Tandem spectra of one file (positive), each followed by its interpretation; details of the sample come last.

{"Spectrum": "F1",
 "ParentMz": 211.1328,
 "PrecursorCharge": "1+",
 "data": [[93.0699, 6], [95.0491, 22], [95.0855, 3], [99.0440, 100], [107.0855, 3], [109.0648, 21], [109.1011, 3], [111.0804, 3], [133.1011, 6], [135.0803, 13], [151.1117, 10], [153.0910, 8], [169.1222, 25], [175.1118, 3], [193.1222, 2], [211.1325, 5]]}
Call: The ion is C12H19O3+. Estimated probability 1.00. RT 2.3 min.
Assigned peaks: 211.1325: C12H19O3+ (precursor); 169.1222: C10H17O2+ (loss of C2H2O); 153.0910: C9H13O2+ (loss of C3H6O); 151.1117: C10H15O+ (loss of C2H4O2); 135.0803: C9H11O+ (loss of C3H8O2); 133.1011: C10H13+ (loss of C2H6O3); 109.0648: C7H9O+; 99.0440: C5H7O2+; 95.0491: C6H7O+; 93.0699: C7H9+

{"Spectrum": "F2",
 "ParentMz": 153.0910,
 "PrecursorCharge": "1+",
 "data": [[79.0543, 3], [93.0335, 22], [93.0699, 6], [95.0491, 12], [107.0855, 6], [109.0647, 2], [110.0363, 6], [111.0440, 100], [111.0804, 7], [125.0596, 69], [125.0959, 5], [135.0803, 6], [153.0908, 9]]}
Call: Level 3: related to the [M+H]+ ion of 2-Methyl-5-(prop-1-en-2-yl)cyclohex-3-enone, C=C(C)C1C=CC(C)C(=O)C1, with +O -CH2 (+1.9793 Da). Likely C9H12O2, observed as [M+H]+. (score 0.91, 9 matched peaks). RT 2.3 min.
Assigned peaks: 153.0908: C9H13O2+ (precursor); 135.0803: C9H11O+ (loss of H2O); 125.0959: C8H13O+ (loss of CO); 125.0596: C7H9O2+ (loss of C2H4); 111.0804: C7H11O+ (loss of C2H2O); 111.0440: C6H7O2+ (loss of C3H6); 109.0647: C7H9O+ (loss of C2H4O); 107.0855: C8H11+ (loss of CH2O2); 95.0491: C6H7O+ (loss of C3H6O); 93.0699: C7H9+ (loss of C2H4O2); 93.0335: C6H5O+ (loss of C3H8O)

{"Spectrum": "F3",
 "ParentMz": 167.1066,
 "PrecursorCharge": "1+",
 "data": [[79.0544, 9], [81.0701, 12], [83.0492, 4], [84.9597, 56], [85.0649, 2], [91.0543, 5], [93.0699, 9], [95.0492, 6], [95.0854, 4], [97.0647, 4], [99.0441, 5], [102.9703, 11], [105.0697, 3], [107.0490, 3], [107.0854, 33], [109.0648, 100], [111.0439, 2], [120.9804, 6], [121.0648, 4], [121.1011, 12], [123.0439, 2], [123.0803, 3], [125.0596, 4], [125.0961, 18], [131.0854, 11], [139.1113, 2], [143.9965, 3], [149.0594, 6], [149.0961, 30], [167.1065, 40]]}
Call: The ion is C10H15O2+. Estimated probability 1.00. RT 2.3 min.
Assigned peaks: 167.1065: C10H15O2+ (precursor); 149.0961: C10H13O+ (loss of H2O); 131.0854: C10H11+ (loss of 2 H2O); 125.0961: C8H13O+ (loss of C2H2O); 121.1011: C9H13+ (loss of CH2O2); 121.0648: C8H9O+ (loss of C2H6O); 109.0648: C7H9O+ (loss of C3H6O); 107.0854: C8H11+ (loss of C2H4O2); 99.0441: C5H7O2+ (loss of C5H8); 97.0647: C6H9O+ (loss of C4H6O); 95.0492: C6H7O+ (loss of C4H8O); 93.0699: C7H9+ (loss of C3H6O2); 91.0543: C7H7+ (loss of C3H8O2); 81.0701: C6H9+ (loss of C4H6O2); 79.0544: C6H7+ (loss of C4H8O2)

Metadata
Study organism: Homo sapiens
Instrument: Q Exactive
Extract: ethanol
Material: surface swab
Setting: house
Title: Homechem LCMS data
